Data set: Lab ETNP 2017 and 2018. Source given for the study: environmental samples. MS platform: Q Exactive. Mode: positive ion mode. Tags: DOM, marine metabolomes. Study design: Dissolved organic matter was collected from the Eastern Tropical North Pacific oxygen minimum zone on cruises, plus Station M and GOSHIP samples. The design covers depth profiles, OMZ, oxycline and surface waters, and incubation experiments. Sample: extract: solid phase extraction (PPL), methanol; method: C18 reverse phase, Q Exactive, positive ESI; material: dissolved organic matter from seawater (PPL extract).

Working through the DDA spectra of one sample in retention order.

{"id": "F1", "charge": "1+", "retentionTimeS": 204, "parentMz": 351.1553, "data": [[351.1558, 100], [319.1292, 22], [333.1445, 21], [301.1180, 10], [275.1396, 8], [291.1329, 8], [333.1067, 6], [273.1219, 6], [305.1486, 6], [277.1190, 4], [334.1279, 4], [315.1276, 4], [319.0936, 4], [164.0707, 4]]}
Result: Ion formula C17H23N2O6+; adduct and structure open.
Peak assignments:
- 164.0707 = C9H10NO2+
- 275.1396 = C15H19N2O3+ (loss of C2H4O3)
- 277.1190 = C14H17N2O4+ (loss of C3H6O2)
- 301.1180 = C16H17N2O4+ (loss of CH6O2)
- 305.1486 = C16H21N2O4+ (loss of CH2O2)
- 319.1292 = C16H19N2O5+ (loss of CH4O)
- 333.1445 = C17H21N2O5+ (loss of H2O)
- 334.1279 = C17H20NO6+ (loss of NH3)
- 351.1558 = C17H23N2O6+ precursor

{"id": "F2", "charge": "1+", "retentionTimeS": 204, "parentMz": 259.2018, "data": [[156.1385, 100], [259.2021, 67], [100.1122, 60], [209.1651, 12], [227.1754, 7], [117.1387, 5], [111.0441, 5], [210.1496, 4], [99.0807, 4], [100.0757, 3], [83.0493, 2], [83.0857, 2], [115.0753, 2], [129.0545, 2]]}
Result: Ion formula C13H27N2O3+; adduct and structure open.
Ranked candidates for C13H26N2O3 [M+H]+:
- 2-[3-(hexanoylamino)propyl-dimethylazaniumyl]acetate, CCCCCC(=O)NCCC[N+](C)(C)CC(=O)[O-] 0.12
- other 0.88
Peak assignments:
- 100.1122 = C6H14N+
- 111.0441 = C6H7O2+
- 117.1387 = C6H17N2+
- 156.1385 = C9H18NO+
- 209.1651 = C12H21N2O+ (loss of CH6O2)
- 227.1754 = C12H23N2O2+ (loss of CH4O)
- 259.2021 = C13H27N2O3+ precursor

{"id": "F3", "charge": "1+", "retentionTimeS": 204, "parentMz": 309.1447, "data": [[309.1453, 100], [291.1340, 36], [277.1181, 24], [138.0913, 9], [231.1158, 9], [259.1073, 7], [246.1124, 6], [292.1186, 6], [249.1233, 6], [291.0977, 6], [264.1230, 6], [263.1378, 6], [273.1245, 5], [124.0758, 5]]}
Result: Tentative composition C15H21N2O5+.
Peak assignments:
- 124.0758 = C7H10NO+
- 138.0913 = C8H12NO+
- 246.1124 = C14H16NO3+ (loss of CH5NO2)
- 249.1233 = C13H17N2O3+ (loss of C2H4O2)
- 259.1073 = C14H15N2O3+ (loss of CH6O2)
- 264.1230 = C14H18NO4+ (loss of CH3NO)
- 273.1245 = C15H17N2O3+ (loss of 2 H2O)
- 277.1181 = C14H17N2O4+ (loss of CH4O)
- 291.1340 = C15H19N2O4+ (loss of H2O)
- 292.1186 = C15H18NO5+ (loss of NH3)
- 309.1453 = C15H21N2O5+ precursor

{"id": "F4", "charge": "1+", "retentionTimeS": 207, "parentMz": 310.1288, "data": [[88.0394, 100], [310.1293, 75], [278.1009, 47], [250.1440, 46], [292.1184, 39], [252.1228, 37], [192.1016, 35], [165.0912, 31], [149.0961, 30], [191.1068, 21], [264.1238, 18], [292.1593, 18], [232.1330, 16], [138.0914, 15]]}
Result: C15H20NO6+; most likely C15H19NO6 as [M+H]+. No structure assigned.
Peak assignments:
- 88.0394 = C3H6NO2+
- 138.0914 = C8H12NO+
- 149.0961 = C10H13O+
- 165.0912 = C10H13O2+
- 191.1068 = C12H15O2+
- 192.1016 = C11H14NO2+
- 232.1330 = C14H18NO2+ (loss of CH2O4)
- 252.1228 = C13H18NO4+ (loss of C2H2O2)
- 264.1238 = C14H18NO4+ (loss of CH2O2)
- 292.1184 = C15H18NO5+ (loss of H2O)
- 310.1293 = C15H20NO6+ precursor

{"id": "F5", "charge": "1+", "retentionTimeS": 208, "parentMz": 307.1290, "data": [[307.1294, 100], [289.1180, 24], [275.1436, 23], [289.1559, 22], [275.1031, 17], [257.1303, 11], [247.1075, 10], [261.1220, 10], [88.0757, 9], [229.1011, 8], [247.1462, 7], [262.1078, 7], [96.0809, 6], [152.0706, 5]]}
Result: Ion formula C15H19N2O5+; adduct and structure open.
Peak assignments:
- 88.0757 = C4H10NO+
- 96.0809 = C6H10N+
- 152.0706 = C8H10NO2+
- 247.1075 = C13H15N2O3+ (loss of C2H4O2)
- 262.1078 = C14H16NO4+ (loss of CH3NO)
- 275.1031 = C14H15N2O4+ (loss of CH4O)
- 289.1180 = C15H17N2O4+ (loss of H2O)
- 307.1294 = C15H19N2O5+ precursor

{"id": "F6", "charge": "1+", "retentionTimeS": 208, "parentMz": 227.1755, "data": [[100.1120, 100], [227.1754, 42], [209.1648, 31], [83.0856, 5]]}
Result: Ion formula C12H23N2O2+; adduct and structure open.
Peak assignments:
- 83.0856 = C6H11+
- 100.1120 = C6H14N+
- 209.1648 = C12H21N2O+ (loss of H2O)
- 227.1754 = C12H23N2O2+ precursor

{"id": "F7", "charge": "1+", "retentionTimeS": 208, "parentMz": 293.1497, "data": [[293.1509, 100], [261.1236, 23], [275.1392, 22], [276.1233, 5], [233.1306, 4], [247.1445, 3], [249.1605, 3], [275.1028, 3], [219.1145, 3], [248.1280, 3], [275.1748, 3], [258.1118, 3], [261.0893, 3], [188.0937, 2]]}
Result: Ion formula C15H21N2O4+; adduct and structure open.
Peak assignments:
- 188.0937 = C11H12N2O+•
- 247.1445 = C14H19N2O2+ (loss of CH2O2)
- 248.1280 = C14H18NO3+ (loss of CH3NO)
- 249.1605 = C14H21N2O2+ (loss of CO2)
- 258.1118 = C15H16NO3+ (loss of H2O + NH3)
- 261.1236 = C14H17N2O3+ (loss of CH4O)
- 275.1392 = C15H19N2O3+ (loss of H2O)
- 276.1233 = C15H18NO4+ (loss of NH3)
- 293.1509 = C15H21N2O4+ precursor

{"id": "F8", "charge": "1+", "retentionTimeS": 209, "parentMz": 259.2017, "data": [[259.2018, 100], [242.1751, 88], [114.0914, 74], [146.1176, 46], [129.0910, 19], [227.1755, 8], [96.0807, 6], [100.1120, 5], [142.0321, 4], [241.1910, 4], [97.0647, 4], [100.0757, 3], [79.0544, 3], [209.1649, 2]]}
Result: C13H27N2O3+; most likely C13H26N2O3 as [M+H]+. No structure assigned. Likely class: Fatty Acyls.
Ranked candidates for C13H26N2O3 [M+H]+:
- methyl 6-(6-aminohexanoylamino)hexanoate, COC(=O)CCCCCNC(=O)CCCCCN (in silico) 0.21
- other 0.79
Peak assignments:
- 96.0807 = C6H10N+
- 97.0647 = C6H9O+
- 100.1120 = C6H14N+
- 114.0914 = C6H12NO+
- 129.0910 = C7H13O2+
- 146.1176 = C7H16NO2+
- 227.1755 = C12H23N2O2+ (loss of CH4O)
- 241.1910 = C13H25N2O2+ (loss of H2O)
- 242.1751 = C13H24NO3+ (loss of NH3)
- 259.2018 = C13H27N2O3+ precursor
